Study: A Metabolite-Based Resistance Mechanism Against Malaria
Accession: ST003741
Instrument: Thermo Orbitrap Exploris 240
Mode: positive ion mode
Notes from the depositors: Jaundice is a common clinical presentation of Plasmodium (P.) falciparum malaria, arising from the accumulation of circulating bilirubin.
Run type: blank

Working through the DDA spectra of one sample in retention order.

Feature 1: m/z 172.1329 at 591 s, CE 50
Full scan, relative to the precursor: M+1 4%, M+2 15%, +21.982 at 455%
dominant (above 60% of base peak):
47.031	55.054 [C4H7+]	67.054 [C5H7+]	109.102 [C8H13+ (loss of CH5NO2)]	165.059
Identity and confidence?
Composition C9H18NO2+; not identified further.

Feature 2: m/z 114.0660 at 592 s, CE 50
dominant (above 60% of base peak):
44.049 [C2H6N+ (loss of C2H2N2O)]	72.081	114.066 [C4H8N3O+ precursor]
major (25-60%):
86.060
minor (5-25%):
43.018 [C2H3O+ (loss of C2H5N3)]	111.028
Best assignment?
Likely formula C4H7N3O ([M+H]+, ion C4H8N3O+).

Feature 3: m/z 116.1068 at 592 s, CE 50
dominant (above 60% of base peak):
70.065 [C4H8N+ (loss of C2H6O)]	72.081 [C4H10N+ (loss of C2H4O)]
minor (5-25%):
44.049 [C2H6N+ (loss of C4H8O)]	54.070	61.038	116.107 [C6H14NO+ precursor]
What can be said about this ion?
Composition C6H14NO+; not identified further.

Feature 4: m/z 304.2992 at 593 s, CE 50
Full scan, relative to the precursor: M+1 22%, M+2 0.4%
dominant (above 60% of base peak):
91.054 [C7H7+]	304.299 [C21H38N+ precursor]
major (25-60%):
58.065 [C3H8N+]
minor (5-25%):
212.237 [C14H30N+ (loss of C7H8)]
Best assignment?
Benzododecinium, CCCCCCCCCCCC[N+](C)(C)Cc1ccccc1 or a close isomer (C21H38N, [M]+). Class: Benzene and substituted derivatives.
Candidates for C21H38N [M]+, with the chance of each: Benzododecinium, CCCCCCCCCCCC[N+](C)(C)Cc1ccccc1 0.97; something else 0.03

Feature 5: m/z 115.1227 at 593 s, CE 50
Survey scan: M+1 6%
dominant (above 60% of base peak):
72.081 [C4H10N+ (loss of C2H5N)]
minor (5-25%):
55.054 [C4H7+ (loss of C2H8N2)]
trace (below 5%):
44.049 [C2H6N+ (loss of C4H9N)]	70.065	98.096 [C6H12N+ (loss of NH3)]	115.123 [C6H15N2+ precursor]
What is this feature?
Likely formula C6H14N2 ([M+H]+, ion C6H15N2+).
Candidates for C6H14N2 [M+H]+, with the chance of each: 2,4,5-trimethylimidazolidine, CC1NC(C)C(C)N1 0.05; 2-methyl-1,3-diazepane, CC1NCCCCN1 0.04; N'-ethenylbutane-1,4-diamine, C=CNCCCCN 0.04; 2-(aziridin-1-yl)-2-methylpropan-1-amine, CC(C)(CN)N1CC1 0.03; something else 0.84

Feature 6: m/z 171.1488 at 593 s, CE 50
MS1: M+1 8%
dominant (above 60% of base peak):
46.065 [C2H8N+]	72.044 [C3H6NO+ (loss of C6H13N)]
major (25-60%):
55.054 [C4H7+]	75.957	89.071 [C3H9N2O+ (loss of C6H10)]	171.149 [C9H19N2O+ precursor]
minor (5-25%):
95.064	97.067	108.059
Which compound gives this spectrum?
Likely formula C9H18N2O ([M+H]+, ion C9H19N2O+).
Candidates for C9H18N2O [M+H]+, with the chance of each: 3-Cyclohexyl-1,1-dimethylurea, CN(C)C(=O)NC1CCCCC1 0.30; something else 0.70

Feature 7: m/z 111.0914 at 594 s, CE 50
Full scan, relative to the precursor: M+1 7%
dominant (above 60% of base peak):
111.092 [C6H11N2+ precursor]
minor (5-25%):
70.065 [C4H8N+ (loss of C2H3N)]
trace (below 5%):
42.034 [C2H4N+ (loss of C4H7N)]	43.054 [C3H7+ (loss of C3H4N2)]	52.054	52.076
Identity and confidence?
Composition C6H11N2+; not identified further.

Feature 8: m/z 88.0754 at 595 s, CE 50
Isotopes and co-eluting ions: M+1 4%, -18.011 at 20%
dominant (above 60% of base peak):
88.076 [C4H10NO+ precursor]
major (25-60%):
70.065 [C4H8N+ (loss of H2O)]
minor (5-25%):
43.018 [C2H3O+ (loss of C2H7N)]	71.049 [C4H7O+ (loss of NH3)]	83.030
Best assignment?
Likely formula C4H9NO ([M+H]+, ion C4H10NO+).
Candidates for C4H9NO [M+H]+, with the chance of each: 3-aminobutan-2-one, CC(=O)C(C)N 0.23; 4-iminobutan-2-ol, CC(O)CC=N 0.03; something else 0.74

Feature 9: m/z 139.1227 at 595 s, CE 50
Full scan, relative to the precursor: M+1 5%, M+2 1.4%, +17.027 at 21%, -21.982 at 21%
dominant (above 60% of base peak):
139.123 [C8H15N2+ precursor]
minor (5-25%):
70.065 [C4H8N+ (loss of C4H7N)]	92.110	97.076 [C5H9N2+ (loss of C3H6)]	98.096 [C6H12N+ (loss of C2H3N)]	111.092 [C6H11N2+ (loss of C2H4)]	121.039
Which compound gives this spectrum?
Composition C8H15N2+; not identified further.

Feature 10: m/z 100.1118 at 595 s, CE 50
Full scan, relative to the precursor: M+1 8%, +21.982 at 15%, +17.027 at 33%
dominant (above 60% of base peak):
100.112 [C6H14N+ precursor]
minor (5-25%):
49.056	55.054 [C4H7+ (loss of C2H7N)]	83.086 [C6H11+ (loss of NH3)]
Identity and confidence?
Composition C6H14N+; not identified further.

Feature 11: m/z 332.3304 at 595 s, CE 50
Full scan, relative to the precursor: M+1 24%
dominant (above 60% of base peak):
91.054 [C7H7+]	332.331 [C23H42N+ precursor]
major (25-60%):
58.065 [C3H8N+]
minor (5-25%):
240.268 [C16H34N+ (loss of C7H8)]
Annotation?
Composition C23H42N+; not identified further.

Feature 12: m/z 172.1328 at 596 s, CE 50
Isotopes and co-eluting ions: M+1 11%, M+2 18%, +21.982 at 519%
dominant (above 60% of base peak):
67.054 [C5H7+]	109.101 [C8H13+ (loss of CH5NO2)]
major (25-60%):
55.054 [C4H7+]	81.878
Annotation?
Composition C9H18NO2+; not identified further.

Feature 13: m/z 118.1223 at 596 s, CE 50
dominant (above 60% of base peak):
59.073	72.081 [C4H10N+ (loss of C2H6O)]
major (25-60%):
58.065 [C3H8N+ (loss of C3H8O)]	118.123 [C6H16NO+ precursor]
minor (5-25%):
46.065 [C2H8N+ (loss of C4H8O)]	55.054 [C4H7+ (loss of C2H9NO)]	86.096 [C5H12N+ (loss of CH4O)]
Annotation?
Composition C6H16NO+; not identified further. Class: Organonitrogen compounds.
Candidates for C6H16NO [M]+, with the chance of each: 2-methylcholine, CC(O)C[N+](C)(C)C 0.10; something else 0.90

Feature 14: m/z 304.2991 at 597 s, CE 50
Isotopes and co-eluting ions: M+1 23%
dominant (above 60% of base peak):
91.054 [C7H7+]	304.299 [C21H38N+ precursor]
major (25-60%):
58.065 [C3H8N+]	212.237 [C14H30N+ (loss of C7H8)]
trace (below 5%):
160.993
Annotation?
Benzododecinium, CCCCCCCCCCCC[N+](C)(C)Cc1ccccc1 or a close isomer (C21H38N, [M]+). Class: Benzene and substituted derivatives.
Candidates for C21H38N [M]+, with the chance of each: Benzododecinium, CCCCCCCCCCCC[N+](C)(C)Cc1ccccc1 0.97; something else 0.03

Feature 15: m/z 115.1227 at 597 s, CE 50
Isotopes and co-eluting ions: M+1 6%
dominant (above 60% of base peak):
72.081 [C4H10N+ (loss of C2H5N)]
minor (5-25%):
44.050 [C2H6N+ (loss of C4H9N)]	55.054 [C4H7+ (loss of C2H8N2)]	98.096 [C6H12N+ (loss of NH3)]	115.123 [C6H15N2+ precursor]
trace (below 5%):
70.065 [C4H8N+ (loss of C2H7N)]
Annotation?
Likely formula C6H14N2 ([M+H]+, ion C6H15N2+).
Candidates for C6H14N2 [M+H]+, with the chance of each: 2,4,5-trimethylimidazolidine, CC1NC(C)C(C)N1 0.05; 2-methyl-1,3-diazepane, CC1NCCCCN1 0.04; N'-ethenylbutane-1,4-diamine, C=CNCCCCN 0.04; 2-(aziridin-1-yl)-2-methylpropan-1-amine, CC(C)(CN)N1CC1 0.03; something else 0.84

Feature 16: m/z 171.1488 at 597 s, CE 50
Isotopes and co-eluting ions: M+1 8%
dominant (above 60% of base peak):
46.065 [C2H8N+]	72.044 [C3H6NO+ (loss of C6H13N)]
major (25-60%):
89.071 [C3H9N2O+ (loss of C6H10)]	171.150 [C9H19N2O+ precursor]
What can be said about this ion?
Best structure, with high confidence: 3-Cyclohexyl-1,1-dimethylurea, CN(C)C(=O)NC1CCCCC1 (C9H18N2O, [M+H]+). Class: Organic carbonic acids and derivatives.
Candidates for C9H18N2O [M+H]+, with the chance of each: 3-Cyclohexyl-1,1-dimethylurea, CN(C)C(=O)NC1CCCCC1 0.90; something else 0.10

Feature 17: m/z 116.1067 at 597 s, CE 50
dominant (above 60% of base peak):
70.065 [C4H8N+ (loss of C2H6O)]	72.081 [C4H10N+ (loss of C2H4O)]
minor (5-25%):
53.046	95.067	116.107 [C6H14NO+ precursor]
Which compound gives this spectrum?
Composition C6H14NO+; not identified further.

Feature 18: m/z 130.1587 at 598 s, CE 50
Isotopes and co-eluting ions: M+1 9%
dominant (above 60% of base peak):
130.159 [C8H20N+ precursor]
major (25-60%):
57.070 [C4H9+ (loss of C4H11N)]
minor (5-25%):
41.039 [C3H5+ (loss of C5H15N)]	74.096 [C4H12N+ (loss of C4H8)]	84.081
trace (below 5%):
113.103
Annotation?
Composition C8H20N+; not identified further. Class: Organonitrogen compounds.

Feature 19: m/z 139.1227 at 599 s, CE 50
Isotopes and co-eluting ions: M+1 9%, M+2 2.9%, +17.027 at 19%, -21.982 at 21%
dominant (above 60% of base peak):
139.123 [C8H15N2+ precursor]
minor (5-25%):
70.065 [C4H8N+ (loss of C4H7N)]	92.110	98.096 [C6H12N+ (loss of C2H3N)]	111.092 [C6H11N2+ (loss of C2H4)]
trace (below 5%):
42.979	56.049 [C3H6N+ (loss of C5H9N)]	83.060 [C4H7N2+ (loss of C4H8)]
Identity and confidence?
Composition C8H15N2+; not identified further.

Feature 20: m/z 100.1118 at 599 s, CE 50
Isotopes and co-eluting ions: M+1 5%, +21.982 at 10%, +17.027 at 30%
dominant (above 60% of base peak):
100.112 [C6H14N+ precursor]
major (25-60%):
55.054 [C4H7+ (loss of C2H7N)]
minor (5-25%):
47.942	83.086 [C6H11+ (loss of NH3)]
Which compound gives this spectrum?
Composition C6H14N+; not identified further.

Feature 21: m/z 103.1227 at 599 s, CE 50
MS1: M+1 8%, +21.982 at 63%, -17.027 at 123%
dominant (above 60% of base peak):
58.065 [C3H8N+ (loss of C2H7N)]	86.097 [C5H12N+ (loss of NH3)]
major (25-60%):
103.123 [C5H15N2+ precursor]
Annotation?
Likely formula C5H14N2 ([M+H]+, ion C5H15N2+). Class: Organonitrogen compounds.
Candidates for C5H14N2 [M+H]+, with the chance of each: Dimethylaminopropylamine, CN(C)CCCN 0.33; N'-ethylpropane-1,3-diamine, CCNCCCN 0.04; something else 0.63

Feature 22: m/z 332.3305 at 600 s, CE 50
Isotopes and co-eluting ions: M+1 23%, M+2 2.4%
dominant (above 60% of base peak):
91.054 [C7H7+]	332.331 [C23H42N+ precursor]
major (25-60%):
58.065 [C3H8N+]
minor (5-25%):
240.269 [C16H34N+ (loss of C7H8)]
What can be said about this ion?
Composition C23H42N+; not identified further. Class: Benzene and substituted derivatives.

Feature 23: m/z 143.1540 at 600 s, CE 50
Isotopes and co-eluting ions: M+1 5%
dominant (above 60% of base peak):
100.112 [C6H14N+ (loss of C2H5N)]
major (25-60%):
55.054 [C4H7+ (loss of C4H12N2)]	72.081 [C4H10N+ (loss of C4H9N)]
minor (5-25%):
44.049 [C2H6N+ (loss of C6H13N)]	58.990	73.878
Best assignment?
Composition C8H19N2+; not identified further.

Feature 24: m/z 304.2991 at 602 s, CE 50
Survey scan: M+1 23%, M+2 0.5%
dominant (above 60% of base peak):
91.054 [C7H7+]	304.299 [C21H38N+ precursor]
major (25-60%):
58.065 [C3H8N+]
minor (5-25%):
212.237 [C14H30N+ (loss of C7H8)]
Which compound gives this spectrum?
Benzododecinium, CCCCCCCCCCCC[N+](C)(C)Cc1ccccc1 or a close isomer (C21H38N, [M]+). Class: Benzene and substituted derivatives.
Candidates for C21H38N [M]+, with the chance of each: Benzododecinium, CCCCCCCCCCCC[N+](C)(C)Cc1ccccc1 0.97; something else 0.03

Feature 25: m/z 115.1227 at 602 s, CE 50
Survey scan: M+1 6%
dominant (above 60% of base peak):
72.081 [C4H10N+ (loss of C2H5N)]
minor (5-25%):
55.054 [C4H7+ (loss of C2H8N2)]	115.123 [C6H15N2+ precursor]
trace (below 5%):
70.065	87.092	98.097 [C6H12N+ (loss of NH3)]	102.040
Annotation?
Likely formula C6H14N2 ([M+H]+, ion C6H15N2+).
Candidates for C6H14N2 [M+H]+, with the chance of each: 2,4,5-trimethylimidazolidine, CC1NC(C)C(C)N1 0.05; 2-methyl-1,3-diazepane, CC1NCCCCN1 0.04; N'-ethenylbutane-1,4-diamine, C=CNCCCCN 0.04; 2-(aziridin-1-yl)-2-methylpropan-1-amine, CC(C)(CN)N1CC1 0.03; something else 0.84

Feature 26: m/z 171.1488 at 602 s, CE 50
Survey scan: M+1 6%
dominant (above 60% of base peak):
46.065 [C2H8N+]	72.044 [C3H6NO+ (loss of C6H13N)]	89.071 [C3H9N2O+ (loss of C6H10)]
major (25-60%):
55.054 [C4H7+]	83.086 [C6H11+ (piece *C1CCCCC1)]	126.922	171.149 [C9H19N2O+ precursor]
Best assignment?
Best structure, with high confidence: 3-Cyclohexyl-1,1-dimethylurea, CN(C)C(=O)NC1CCCCC1 (C9H18N2O, [M+H]+). Class: Organic carbonic acids and derivatives.
Candidates for C9H18N2O [M+H]+, with the chance of each: 3-Cyclohexyl-1,1-dimethylurea, CN(C)C(=O)NC1CCCCC1 0.92; something else 0.08

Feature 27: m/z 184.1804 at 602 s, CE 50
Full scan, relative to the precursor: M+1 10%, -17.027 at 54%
dominant (above 60% of base peak):
72.081 [C4H10N+]
major (25-60%):
113.108 [C6H13N2+ (loss of C4H9N)]	138.015	178.009
What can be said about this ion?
Composition C10H22N3+; not identified further.

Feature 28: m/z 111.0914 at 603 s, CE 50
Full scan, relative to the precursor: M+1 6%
dominant (above 60% of base peak):
111.092 [C6H11N2+ precursor]
minor (5-25%):
70.065 [C4H8N+ (loss of C2H3N)]
trace (below 5%):
42.034 [C2H4N+ (loss of C4H7N)]	43.054	60.984
Best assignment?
Composition C6H11N2+; not identified further.

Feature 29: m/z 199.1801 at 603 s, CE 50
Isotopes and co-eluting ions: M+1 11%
dominant (above 60% of base peak):
74.096 [C4H12N+]
major (25-60%):
100.076 [C5H10NO+ (loss of C6H13N)]
minor (5-25%):
79.045	106.078 [C8H10+•]
What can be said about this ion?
Composition C11H23N2O+; not identified further. Class: Organic carbonic acids and derivatives.
Candidates for C11H22N2O [M+H]+, with the chance of each: 3-cyclohexyl-1,1-diethylurea, CCN(CC)C(=O)NC1CCCCC1 0.18; something else 0.82

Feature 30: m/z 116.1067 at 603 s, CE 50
dominant (above 60% of base peak):
70.065 [C4H8N+ (loss of C2H6O)]	72.081 [C4H10N+ (loss of C2H4O)]
minor (5-25%):
41.039 [C3H5+ (loss of C3H9NO)]	52.933	73.084	87.909
Identity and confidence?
Composition C6H14NO+; not identified further.

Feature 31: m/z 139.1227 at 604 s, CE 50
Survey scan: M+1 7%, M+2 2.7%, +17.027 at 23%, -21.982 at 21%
dominant (above 60% of base peak):
139.123 [C8H15N2+ precursor]
minor (5-25%):
70.065 [C4H8N+ (loss of C4H7N)]	92.110	98.096 [C6H12N+ (loss of C2H3N)]	111.092 [C6H11N2+ (loss of C2H4)]
trace (below 5%):
85.893	121.040
Identity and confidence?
Composition C8H15N2+; not identified further.

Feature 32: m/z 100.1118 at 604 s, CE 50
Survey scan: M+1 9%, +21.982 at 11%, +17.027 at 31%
dominant (above 60% of base peak):
100.112 [C6H14N+ precursor]
minor (5-25%):
55.054 [C4H7+ (loss of C2H7N)]	83.085 [C6H11+ (loss of NH3)]	95.046
Which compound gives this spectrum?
Composition C6H14N+; not identified further.

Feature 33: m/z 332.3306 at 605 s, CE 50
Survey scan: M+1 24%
dominant (above 60% of base peak):
91.054 [C7H7+]	332.331 [C23H42N+ precursor]
major (25-60%):
58.065 [C3H8N+]
minor (5-25%):
240.268 [C16H34N+ (loss of C7H8)]
Identity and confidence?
Benzyl-dimethyl-tetradecylammonium, CCCCCCCCCCCCCC[N+](C)(C)Cc1ccccc1 or a close isomer (C23H42N, [M]+). Class: Benzene and substituted derivatives.
Candidates for C23H42N [M]+, with the chance of each: Benzyl-dimethyl-tetradecylammonium, CCCCCCCCCCCCCC[N+](C)(C)Cc1ccccc1 0.96; something else 0.04
